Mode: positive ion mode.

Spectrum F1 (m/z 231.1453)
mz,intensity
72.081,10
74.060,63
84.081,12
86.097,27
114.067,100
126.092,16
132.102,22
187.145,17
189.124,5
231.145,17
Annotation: Ion C9H19N4O3+, likely [M+H]+ of C9H18N4O3; structure open. Likely class: Carboxylic acids and derivatives. Retention 0.5 min.
Chance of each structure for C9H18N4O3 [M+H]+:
CC(C)C(NC(=O)CN(C)C(=N)N)C(=O)O: 21%
CC(NC(=N)N)C(=O)NC(C(=O)O)C(C)C (in silico): 6%
none of these: 73%
Annotated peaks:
72.081: C4H10N+ (loss of C5H9N3O3)
74.060: C3H8NO+ (loss of C6H11N3O2)
84.081: C5H10N+ (loss of C4H9N3O3)
86.097: C5H12N+ (loss of C4H7N3O3)
114.067: C4H8N3O+ (loss of C5H11NO2)
126.092: C7H12NO+ (loss of C2H7N3O2)
132.102: C6H14NO2+ (loss of C3H5N3O)
189.124: C8H17N2O3+ (loss of CH2N2)
231.145: C9H19N4O3+ precursor

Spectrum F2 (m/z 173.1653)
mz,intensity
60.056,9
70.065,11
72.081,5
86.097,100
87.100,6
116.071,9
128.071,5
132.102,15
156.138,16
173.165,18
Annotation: Ion C9H21N2O+, likely [M+H]+ of C9H20N2O; structure open. Likely class: Carboximidic acids and derivatives. Retention 0.5 min.
Annotated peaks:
70.065: C4H8N+ (loss of C5H13NO)
72.081: C4H10N+ (loss of C5H11NO)
86.097: C5H12N+ (loss of C4H9NO)
156.138: C9H18NO+ (loss of NH3)
173.165: C9H21N2O+ precursor

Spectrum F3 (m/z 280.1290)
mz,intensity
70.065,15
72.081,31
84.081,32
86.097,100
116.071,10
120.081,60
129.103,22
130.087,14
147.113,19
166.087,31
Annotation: Ion C13H18N3O4+, likely [M+H]+ of C13H17N3O4; structure open. Likely class: Carboxylic acids and derivatives. Retention 1.2 min.
Chance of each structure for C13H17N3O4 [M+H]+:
Gly-Gly-Phe, NCC(=O)NCC(=O)NC(Cc1ccccc1)C(=O)O: 24%
none of these: 76%
Annotated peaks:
70.065: C4H8N+
72.081: C4H10N+
84.081: C5H10N+ (loss of C8H8N2O4)
86.097: C5H12N+ (loss of C8H6N2O4)
116.071: C5H10NO2+ (loss of C8H8N2O2)
120.081: C8H10N+ (loss of C5H8N2O4)
129.103: C6H13N2O+ (loss of C7H5NO3)
130.087: C6H12NO2+ (loss of C7H6N2O2)
166.087: C9H12NO2+ (loss of C4H6N2O2)

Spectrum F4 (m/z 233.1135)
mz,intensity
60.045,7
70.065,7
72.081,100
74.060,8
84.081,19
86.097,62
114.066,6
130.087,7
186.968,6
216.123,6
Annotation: Ion C9H17N2O5+, likely [M+H]+ of C9H16N2O5; structure open. Likely class: Carboxylic acids and derivatives. Retention 0.3 min.
Annotated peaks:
60.045: C2H6NO+ (loss of C7H11NO4)
70.065: C4H8N+ (loss of C5H9NO5)
72.081: C4H10N+ (loss of C5H7NO5)
74.060: C3H8NO+ (loss of C6H9NO4)
84.081: C5H10N+ (loss of C4H7NO5)
86.097: C5H12N+ (loss of C4H5NO5)
130.087: C6H12NO2+ (loss of C3H5NO3)

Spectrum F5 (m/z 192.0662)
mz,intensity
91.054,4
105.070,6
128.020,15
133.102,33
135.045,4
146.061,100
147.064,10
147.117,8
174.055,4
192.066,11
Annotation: Ion C10H10NO3+, likely [M+H]+ of C10H9NO3; structure open. Retention 2.2 min.
Chance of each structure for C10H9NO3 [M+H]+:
5-hydroxyindole-3-acetic acid, O=C(O)Cc1c[nH]c2ccc(O)cc12: 42%
(2-oxo-2,3-dihydro-1H-indol-3-yl)acetic acid, O=C(O)CC1C(O)=Nc2ccccc21: 12%
none of these: 46%
Annotated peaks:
91.054: C7H7+ (loss of C3H3NO3)
105.070: C8H9+ (loss of C2HNO3)
135.045: C8H7O2+ (loss of C2H3NO)
146.061: C9H8NO+ (loss of CH2O2)
192.066: C10H10NO3+ precursor

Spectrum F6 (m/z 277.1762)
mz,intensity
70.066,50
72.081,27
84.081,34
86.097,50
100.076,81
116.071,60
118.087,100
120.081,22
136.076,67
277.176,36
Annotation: Ion C12H25N2O5+, likely [M+H]+ of C12H24N2O5; structure open. Likely class: Carboxylic acids and derivatives. Retention 0.8 min.
Annotated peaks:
70.066: C4H8N+
72.081: C4H10N+
84.081: C5H10N+ (loss of C7H15NO5)
86.097: C5H12N+ (loss of C7H13NO5)
100.076: C5H10NO+ (loss of C7H15NO4)
116.071: C5H10NO2+ (loss of C7H15NO3)
118.087: C5H12NO2+ (loss of C7H13NO3)
120.081: C8H10N+ (loss of C4H15NO5)
136.076: C8H10NO+ (loss of C4H15NO4)
277.176: C12H25N2O5+ precursor

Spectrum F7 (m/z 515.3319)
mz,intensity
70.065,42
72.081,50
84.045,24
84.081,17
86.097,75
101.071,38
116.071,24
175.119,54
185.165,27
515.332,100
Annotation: Ion C22H43N8O6+, likely [M+H]+ of C22H42N8O6; structure open. Likely class: Polypeptides. Retention 0.5 min.
Annotated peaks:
70.065: C4H8N+
72.081: C4H10N+
84.045: C4H6NO+
84.081: C5H10N+
86.097: C5H12N+
101.071: C4H9N2O+
116.071: C5H10NO2+
175.119: C6H15N4O2+
185.165: C10H21N2O+
515.332: C22H43N8O6+ precursor

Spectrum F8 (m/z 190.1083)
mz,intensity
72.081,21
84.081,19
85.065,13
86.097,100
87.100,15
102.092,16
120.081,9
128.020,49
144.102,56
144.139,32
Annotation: The ion is C8H16NO4+. Likely class: Carboxylic acids and derivatives. Retention 0.5 min.
Annotated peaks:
72.081: C4H10N+ (loss of C4H6O4)
84.081: C5H10N+ (loss of C3H6O4)
85.065: C5H9O+ (loss of C3H7NO3)
86.097: C5H12N+ (loss of C3H4O4)
102.092: C5H12NO+ (loss of C3H4O3)
144.102: C7H14NO2+ (loss of CH2O2)

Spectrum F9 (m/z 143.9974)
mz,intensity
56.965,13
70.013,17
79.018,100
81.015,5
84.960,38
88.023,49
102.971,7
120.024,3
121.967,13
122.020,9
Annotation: Unknown. Retention 1.4 min.

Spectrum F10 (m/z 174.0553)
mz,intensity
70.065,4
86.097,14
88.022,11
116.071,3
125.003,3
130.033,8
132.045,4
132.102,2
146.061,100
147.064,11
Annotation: The ion is C10H8NO2+. Retention 2.1 min.
Chance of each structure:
N-Phenylmaleimide, O=C1C=CC(=O)N1c1ccccc1 as [M+H]+: 9%
(2-oxo-2,3-dihydro-1H-indol-3-yl)acetic acid, O=C(O)CC1C(O)=Nc2ccccc21 as [M+H-H2O]+: 6%
none of these: 85%
Annotated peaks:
146.061: C9H8NO+ (loss of CO)

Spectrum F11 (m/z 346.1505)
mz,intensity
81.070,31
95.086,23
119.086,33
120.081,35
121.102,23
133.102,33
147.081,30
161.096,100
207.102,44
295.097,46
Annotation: The ion is C15H24NO8+. Retention 3.0 min.
Annotated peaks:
81.070: C6H9+
95.086: C7H11+
119.086: C9H11+
121.102: C9H13+
133.102: C10H13+
147.081: C10H11O+ (loss of C5H13NO7)
161.096: C11H13O+ (loss of C4H11NO7)
207.102: C12H15O3+ (loss of C3H9NO5)

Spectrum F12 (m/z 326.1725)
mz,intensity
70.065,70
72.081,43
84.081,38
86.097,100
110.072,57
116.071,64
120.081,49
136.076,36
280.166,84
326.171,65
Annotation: The ion is C15H24N3O5+. Retention 1.7 min.
Annotated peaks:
70.065: C4H8N+
72.081: C4H10N+
84.081: C5H10N+
86.097: C5H12N+
110.072: C5H8N3+
116.071: C5H10NO2+
120.081: C8H10N+
136.076: C8H10NO+ (loss of C7H14N2O4)
280.166: C14H22N3O3+ (loss of CH2O2)
326.171: C15H24N3O5+ precursor

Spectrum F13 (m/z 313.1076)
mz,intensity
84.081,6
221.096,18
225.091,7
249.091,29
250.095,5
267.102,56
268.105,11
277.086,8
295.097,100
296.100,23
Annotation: Ion C18H17O5+, likely [M+H]+ of C18H16O5; structure open. Retention 2.9 min.
Annotated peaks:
221.096: C16H13O+ (loss of C2H4O4)
225.091: C15H13O2+ (loss of C3H4O3)
249.091: C17H13O2+ (loss of CH2O2 + H2O)
267.102: C17H15O3+ (loss of CH2O2)
277.086: C18H13O3+ (loss of 2 H2O)
295.097: C18H15O4+ (loss of H2O)

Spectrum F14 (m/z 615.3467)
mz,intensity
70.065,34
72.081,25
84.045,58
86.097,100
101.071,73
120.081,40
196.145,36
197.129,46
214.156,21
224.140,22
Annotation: Ion C26H47N8O9+, likely [M+H]+ of C26H46N8O9; structure open. Retention 2.0 min.
Annotated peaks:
70.065: C4H8N+
72.081: C4H10N+
84.045: C4H6NO+
86.097: C5H12N+
101.071: C4H9N2O+
120.081: C8H10N+
196.145: C10H18N3O+
197.129: C10H17N2O2+
214.156: C10H20N3O2+
224.140: C11H18N3O2+

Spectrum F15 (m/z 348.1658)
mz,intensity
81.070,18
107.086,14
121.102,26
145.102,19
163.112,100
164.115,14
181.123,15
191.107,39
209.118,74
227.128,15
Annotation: Ion C15H26NO8+, likely [M+NH4]+ of C15H22O8; structure open. Retention 3.1 min.
Annotated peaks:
81.070: C6H9+
107.086: C8H11+
121.102: C9H13+
145.102: C11H13+
163.112: C11H15O+ (loss of C4H11NO7)
181.123: C11H17O2+ (loss of C4H9NO6)
191.107: C12H15O2+ (loss of C3H11NO6)
209.118: C12H17O3+ (loss of C3H9NO5)
227.128: C12H19O4+ (loss of C3H7NO4)

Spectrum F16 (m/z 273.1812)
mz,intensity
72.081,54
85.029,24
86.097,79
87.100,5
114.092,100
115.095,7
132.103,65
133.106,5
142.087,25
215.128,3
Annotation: The ion is C13H25N2O4+. Likely class: Carboxylic acids and derivatives. Retention 2.9 min.
Annotated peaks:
72.081: C4H10N+
85.029: C4H5O2+ (loss of C9H20N2O2)
86.097: C5H12N+ (loss of C8H13NO4)
114.092: C6H12NO+ (loss of C7H13NO3)
132.103: C6H14NO2+ (loss of C7H11NO2)
142.087: C7H12NO2+ (loss of C6H13NO2)

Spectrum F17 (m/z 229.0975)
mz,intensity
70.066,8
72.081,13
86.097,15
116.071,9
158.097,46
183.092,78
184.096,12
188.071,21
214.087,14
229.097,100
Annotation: The ion is C13H13N2O2+. Retention 1.9 min.
Annotated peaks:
70.066: C4H8N+ (loss of C9H5NO2)
158.097: C11H12N+ (loss of C2HNO2)
183.092: C12H11N2+ (loss of CH2O2)
188.071: C11H10NO2+ (loss of C2H3N)
229.097: C13H13N2O2+ precursor

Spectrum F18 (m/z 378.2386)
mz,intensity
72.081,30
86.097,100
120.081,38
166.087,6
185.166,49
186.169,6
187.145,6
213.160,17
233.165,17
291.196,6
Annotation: Ion C20H32N3O4+, likely [M+H]+ of C20H31N3O4; structure open. Retention 2.5 min.
Chance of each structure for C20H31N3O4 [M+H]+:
Ile-Phe-Val, CCC(C)C(N)C(=O)NC(Cc1ccccc1)C(=O)NC(C(=O)O)C(C)C: 23%
Leu-Phe-Val, CC(C)CC(N)C(=O)NC(Cc1ccccc1)C(=O)NC(C(=O)O)C(C)C: 5%
Leu-Val-Phe, CC(C)CC(N)C(=O)NC(C(=O)NC(Cc1ccccc1)C(=O)O)C(C)C: 4%
none of these: 68%
Annotated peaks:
72.081: C4H10N+
86.097: C5H12N+
120.081: C8H10N+
166.087: C9H12NO2+
185.166: C10H21N2O+ (loss of C10H11NO3)
187.145: C9H19N2O2+ (loss of C11H13NO2)
213.160: C11H21N2O2+ (loss of C9H11NO2)
233.165: C14H21N2O+ (loss of C6H11NO3)
291.196: C18H27O3+ (loss of C2H5N3O)

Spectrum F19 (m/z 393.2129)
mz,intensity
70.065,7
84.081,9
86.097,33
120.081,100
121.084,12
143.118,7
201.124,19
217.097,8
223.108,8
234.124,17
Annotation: Ion C19H29N4O5+, likely [M+H]+ of C19H28N4O5; structure open. Likely class: Polypeptides. Retention 2.4 min.
Annotated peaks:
70.065: C4H8N+
84.081: C5H10N+
86.097: C5H12N+
120.081: C8H10N+
143.118: C7H15N2O+
201.124: C9H17N2O3+ (loss of C10H12N2O2)
217.097: C12H13N2O2+ (loss of C7H16N2O3)
223.108: C11H15N2O3+ (loss of C8H14N2O2)
234.124: C12H16N3O2+ (loss of C7H13NO3)

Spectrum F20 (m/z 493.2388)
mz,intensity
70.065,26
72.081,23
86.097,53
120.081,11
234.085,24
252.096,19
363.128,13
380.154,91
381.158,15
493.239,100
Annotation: Ion C20H34N6NaO7+, likely [M+Na]+ of C20H34N6O7; structure open. Retention 1.7 min.
Chance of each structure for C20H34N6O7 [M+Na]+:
CCC(C)C(NC(=O)C(CCC(N)=O)NC(=O)C1CCCN1C(=O)C(N)CC(N)=O)C(=O)O (in silico): 10%
none of these: 90%
Annotated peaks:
70.065: C4H8N+
72.081: C4H10N+
86.097: C5H12N+
120.081: C8H10N+
234.085: C9H13N3NaO3+
252.096: C9H15N3NaO4+
363.128: C14H20N4NaO6+ (loss of C6H14N2O)
380.154: C14H23N5NaO6+ (loss of C6H11NO)
493.239: C20H34N6NaO7+ precursor

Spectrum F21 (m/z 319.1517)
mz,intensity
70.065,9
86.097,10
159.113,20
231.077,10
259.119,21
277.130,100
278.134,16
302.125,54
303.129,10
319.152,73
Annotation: Tentative composition C14H19N6O3+. Retention 1.7 min.
Annotated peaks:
70.065: C4H8N+
86.097: C5H12N+
159.113: C7H15N2O2+ (loss of C7H4N4O)
231.077: C12H11N2O3+ (loss of C2H8N4)
259.119: C13H15N4O2+ (loss of CH4N2O)
277.130: C13H17N4O3+ (loss of CH2N2)
302.125: C14H16N5O3+ (loss of NH3)
319.152: C14H19N6O3+ precursor

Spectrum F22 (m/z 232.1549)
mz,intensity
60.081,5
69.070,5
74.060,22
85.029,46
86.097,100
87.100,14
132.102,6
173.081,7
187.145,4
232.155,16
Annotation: [M+H]+ of CAR 4:0, C11H21NO4 (rule-based lipid annotation). Retention 0.8 min.
Annotated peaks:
60.081: C3H10N+ (loss of C8H12O4)
69.070: C5H9+ (loss of C6H13NO4)
74.060: C3H8NO+ (loss of C8H14O3)
85.029: C4H5O2+ (loss of C7H17NO2)
86.097: C5H12N+ (loss of C6H10O4)
132.102: C6H14NO2+ (loss of C5H8O2)
173.081: C8H13O4+ (loss of C3H9N)
232.155: C11H22NO4+ precursor

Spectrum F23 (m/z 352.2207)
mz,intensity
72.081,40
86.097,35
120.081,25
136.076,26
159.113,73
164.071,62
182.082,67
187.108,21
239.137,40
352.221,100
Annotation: Ion C16H31N3NaO4+, likely [M+Na]+ of C16H31N3O4; structure open. Retention 2.1 min.
Annotated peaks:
72.081: C4H10N+
86.097: C5H12N+
120.081: C8H10N+
136.076: C8H10NO+
159.113: C7H15N2O2+ (loss of C9H16NNaO2)
164.071: C9H10NO2+ (loss of C7H21N2NaO2)
182.082: C9H12NO3+ (loss of C7H19N2NaO)
187.108: C8H15N2O3+ (loss of C8H16NNaO)
239.137: C10H20N2NaO3+ (loss of C6H11NO)
352.221: C16H31N3NaO4+ precursor

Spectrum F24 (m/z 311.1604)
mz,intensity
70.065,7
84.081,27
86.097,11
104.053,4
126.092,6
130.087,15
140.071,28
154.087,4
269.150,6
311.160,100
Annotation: Ion C15H23N2O5+, likely [M+H]+ of C15H22N2O5; structure open. Likely class: Carboxylic acids and derivatives. Retention 1.1 min.
Chance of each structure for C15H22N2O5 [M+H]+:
COc1cn(CCCCC(NC(C)=O)C(=O)O)c(C)cc1=O (in silico): 7%
CCc1c(O)c(=O)ccn1CCCCC(NC(C)=O)C(=O)O (in silico): 3%
none of these: 90%
Annotated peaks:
70.065: C4H8N+
84.081: C5H10N+
86.097: C5H12N+
126.092: C7H12NO+ (loss of C8H11NO4)
130.087: C6H12NO2+ (loss of C9H11NO3)
140.071: C7H10NO2+ (loss of C8H13NO3)
154.087: C8H12NO2+ (loss of C7H11NO3)
269.150: C13H21N2O4+ (loss of C2H2O)
311.160: C15H23N2O5+ precursor

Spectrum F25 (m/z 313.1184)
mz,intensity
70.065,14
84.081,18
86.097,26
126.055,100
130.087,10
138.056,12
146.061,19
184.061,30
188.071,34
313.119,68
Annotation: Ion C17H17N2O4+, likely [M+H]+ of C17H16N2O4; structure open. Retention 2.3 min.
Chance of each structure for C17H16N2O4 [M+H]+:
Calipyridone C, Cc1cc(O)cc(=O)n1C(Cc1c[nH]c2ccccc12)C(=O)O: 50%
2-(2,6-dihydroxyanilino)-3-(1H-indol-3-yl)propanoic acid, O=C(O)C(Cc1c[nH]c2ccccc12)Nc1c(O)cccc1O: 3%
none of these: 47%
Annotated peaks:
70.065: C4H8N+
84.081: C5H10N+
126.055: C6H8NO2+ (loss of C11H9NO2)
138.056: C7H8NO2+ (loss of C10H9NO2)
146.061: C9H8NO+ (loss of C8H9NO3)
184.061: C8H10NO4+ (loss of C9H7N)
188.071: C11H10NO2+ (loss of C6H7NO2)
313.119: C17H17N2O4+ precursor

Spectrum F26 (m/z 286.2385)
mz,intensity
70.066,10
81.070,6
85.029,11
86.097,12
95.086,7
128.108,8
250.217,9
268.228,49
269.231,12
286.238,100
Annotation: Ion C16H32NO3+, likely [M+H]+ of C16H31NO3; structure open. Retention 2.8 min.
Chance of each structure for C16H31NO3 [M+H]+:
CC1NC(CCCCCCCCCC(=O)O)CCC1O (in silico): 13%
none of these: 87%
Annotated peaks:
70.066: C4H8N+
81.070: C6H9+
85.029: C4H5O2+
86.097: C5H12N+
95.086: C7H11+ (loss of C9H21NO3)
128.108: C7H14NO+ (loss of C9H18O2)
250.217: C16H28NO+ (loss of 2 H2O)
268.228: C16H30NO2+ (loss of H2O)
286.238: C16H32NO3+ precursor

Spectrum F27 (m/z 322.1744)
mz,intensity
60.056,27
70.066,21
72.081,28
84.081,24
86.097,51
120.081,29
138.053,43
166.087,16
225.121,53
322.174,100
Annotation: Ion C14H25N3NaO4+, likely [M+Na]+ of C14H25N3O4; structure open. Retention 1.4 min.
Annotated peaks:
70.066: C4H8N+
72.081: C4H10N+
84.081: C5H10N+
86.097: C5H12N+
120.081: C8H10N+
138.053: C5H9NNaO2+ (loss of C9H16N2O2)
166.087: C9H12NO2+ (loss of C5H13N2NaO2)
225.121: C9H18N2NaO3+ (loss of C5H7NO)
322.174: C14H25N3NaO4+ precursor

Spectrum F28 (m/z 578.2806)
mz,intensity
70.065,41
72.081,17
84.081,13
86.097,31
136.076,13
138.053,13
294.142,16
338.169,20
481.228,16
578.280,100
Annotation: Ion C25H41N5NaO9+, likely [M+Na]+ of C25H41N5O9; structure open. Retention 1.9 min.
Annotated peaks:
70.065: C4H8N+
72.081: C4H10N+
84.081: C5H10N+
86.097: C5H12N+
136.076: C8H10NO+
138.053: C5H9NNaO2+
338.169: C14H25N3NaO5+
481.228: C20H34N4NaO8+ (loss of C5H7NO)
578.280: C25H41N5NaO9+ precursor

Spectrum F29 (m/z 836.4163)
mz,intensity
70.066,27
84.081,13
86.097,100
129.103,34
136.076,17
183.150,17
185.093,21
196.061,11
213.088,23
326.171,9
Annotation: The ion is C37H58N9O13+. Likely class: Polypeptides. Retention 1.5 min.
Annotated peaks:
70.066: C4H8N+
84.081: C5H10N+
86.097: C5H12N+
129.103: C6H13N2O+
136.076: C8H10NO+
183.150: C10H19N2O+
185.093: C8H13N2O3+
213.088: C9H13N2O4+
326.171: C15H24N3O5+

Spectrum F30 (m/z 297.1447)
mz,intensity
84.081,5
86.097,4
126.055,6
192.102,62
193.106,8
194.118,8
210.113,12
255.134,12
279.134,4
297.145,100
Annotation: Ion C14H21N2O5+, likely [M+H]+ of C14H20N2O5; structure open. Likely class: Carboxylic acids and derivatives. Retention 0.6 min.
Chance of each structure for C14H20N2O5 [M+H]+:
CC(=O)NC(CCCCn1cc(O)c(=O)cc1C)C(=O)O (in silico): 10%
CC(=O)NC(CCCCn1ccc(=O)c(O)c1C)C(=O)O (in silico): 5%
CC(=O)NC(CCCCNCC(=O)c1ccco1)C(=O)O (in silico): 3%
none of these: 82%
Annotated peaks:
84.081: C5H10N+
86.097: C5H12N+
126.055: C6H8NO2+ (loss of C8H13NO3)
192.102: C11H14NO2+ (loss of C3H7NO3)
194.118: C11H16NO2+ (loss of C3H5NO3)
210.113: C11H16NO3+ (loss of C3H5NO2)
255.134: C12H19N2O4+ (loss of C2H2O)
279.134: C14H19N2O4+ (loss of H2O)
297.145: C14H21N2O5+ precursor

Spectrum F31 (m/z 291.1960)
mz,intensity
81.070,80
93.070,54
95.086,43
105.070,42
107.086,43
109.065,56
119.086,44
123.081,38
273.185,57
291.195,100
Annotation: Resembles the [M+H-H2O]+ spectrum of FA 18:3;O2 (m/z 293.2111); the precursor differs by -H2. (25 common, 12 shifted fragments) That gives C18H27O3+. The scaffold is a hypothesis. Retention 2.9 min.
Annotated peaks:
81.070: C6H9+
93.070: C7H9+ (loss of C11H18O3)
95.086: C7H11+ (loss of C11H16O3)
105.070: C8H9+ (loss of C10H18O3)
107.086: C8H11+ (loss of C10H16O3)
109.065: C7H9O+ (loss of C11H18O2)
119.086: C9H11+ (loss of C9H16O3)
123.081: C8H11O+ (loss of C10H16O2)
273.185: C18H25O2+ (loss of H2O)
291.195: C18H27O3+ precursor

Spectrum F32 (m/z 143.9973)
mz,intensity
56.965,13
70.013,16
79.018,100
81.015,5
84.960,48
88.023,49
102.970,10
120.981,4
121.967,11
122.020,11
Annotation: No annotation. Retention 1.2 min.

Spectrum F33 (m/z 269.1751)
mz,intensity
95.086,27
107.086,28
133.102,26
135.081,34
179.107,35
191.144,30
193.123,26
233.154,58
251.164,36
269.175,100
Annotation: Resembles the [M+H]+ spectrum of Verrucarol (CC1=CC2OC3CC(O)C(C)(C2(CO)CC1)C31CO1, m/z 267.1591); the precursor differs by +H2. 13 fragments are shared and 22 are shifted. So [M+H]+ of C15H24O4. The formula is firmer than the structure. Retention 1.9 min.
Annotated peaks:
95.086: C7H11+ (loss of C8H14O4)
107.086: C8H11+ (loss of C7H14O4)
133.102: C10H13+ (loss of C5H12O4)
135.081: C9H11O+ (loss of C6H14O3)
191.144: C13H19O+ (loss of C2H6O3)
233.154: C15H21O2+ (loss of 2 H2O)
251.164: C15H23O3+ (loss of H2O)
269.175: C15H25O4+ precursor

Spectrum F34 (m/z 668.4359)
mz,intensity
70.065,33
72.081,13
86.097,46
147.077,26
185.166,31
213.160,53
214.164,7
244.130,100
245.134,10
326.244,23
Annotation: The ion is C32H58N7O8+. Retention 2.4 min.
Annotated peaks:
70.065: C4H8N+
72.081: C4H10N+
86.097: C5H12N+
147.077: C5H11N2O3+
185.166: C10H21N2O+
213.160: C11H21N2O2+
244.130: C10H18N3O4+
326.244: C17H32N3O3+

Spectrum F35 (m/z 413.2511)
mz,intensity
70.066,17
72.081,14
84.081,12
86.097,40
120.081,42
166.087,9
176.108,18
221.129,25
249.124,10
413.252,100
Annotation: Best formula C18H32N6O5 as [M+H]+; not identified further. Retention 2.6 min.
Annotated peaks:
70.066: C4H8N+
72.081: C4H10N+
84.081: C5H10N+
86.097: C5H12N+
120.081: C8H10N+
166.087: C9H12NO2+
176.108: C11H14NO+
221.129: C12H17N2O2+ (loss of C6H16N4O3)
249.124: C13H17N2O3+ (loss of C5H16N4O2)
413.252: C18H33N6O5+ precursor

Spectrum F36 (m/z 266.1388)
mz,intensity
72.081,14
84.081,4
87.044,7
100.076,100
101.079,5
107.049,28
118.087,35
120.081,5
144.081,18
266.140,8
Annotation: The ion is C14H20NO4+. Retention 2.3 min.
Annotated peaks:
72.081: C4H10N+ (loss of C10H10O4)
84.081: C5H10N+ (loss of C9H10O4)
87.044: C4H7O2+ (loss of C10H13NO2)
100.076: C5H10NO+ (loss of C9H10O3)
107.049: C7H7O+ (loss of C7H13NO3)
118.087: C5H12NO2+ (loss of C9H8O2)
120.081: C8H10N+ (loss of C6H10O4)
144.081: C10H10N+ (loss of C4H10O4)
266.140: C14H20NO4+ precursor

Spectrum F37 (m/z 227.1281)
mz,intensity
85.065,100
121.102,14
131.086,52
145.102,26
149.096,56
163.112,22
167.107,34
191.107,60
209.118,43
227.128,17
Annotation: Formula C12H18O4, ion [M+H]+. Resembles 12-hydroxyjasmonic acid (O=C(O)CC1CCC(=O)C1CC=CCCO) but not peak for peak; possibly an isomer. Belongs to Fatty Acyls. Retention 2.1 min.
Annotated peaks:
85.065: C5H9O+ (loss of C7H10O3)
131.086: C10H11+ (loss of C2H8O4)
145.102: C11H13+ (loss of CH6O4)
149.096: C10H13O+ (loss of C2H6O3)
163.112: C11H15O+ (loss of CH2O2 + H2O)
167.107: C10H15O2+ (loss of C2H4O2)
191.107: C12H15O2+ (loss of 2 H2O)
209.118: C12H17O3+ (loss of H2O)
227.128: C12H19O4+ precursor

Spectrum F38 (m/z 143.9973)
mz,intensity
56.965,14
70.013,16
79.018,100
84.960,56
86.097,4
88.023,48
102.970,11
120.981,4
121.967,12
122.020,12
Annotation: Not annotated. Retention 1.0 min.

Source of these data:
Source: Mus musculus
Acquired on: Q-Exactive
Material: feces
Project: assorted dataset
Keywords: hypoxia atherosclerosis sleep apnea
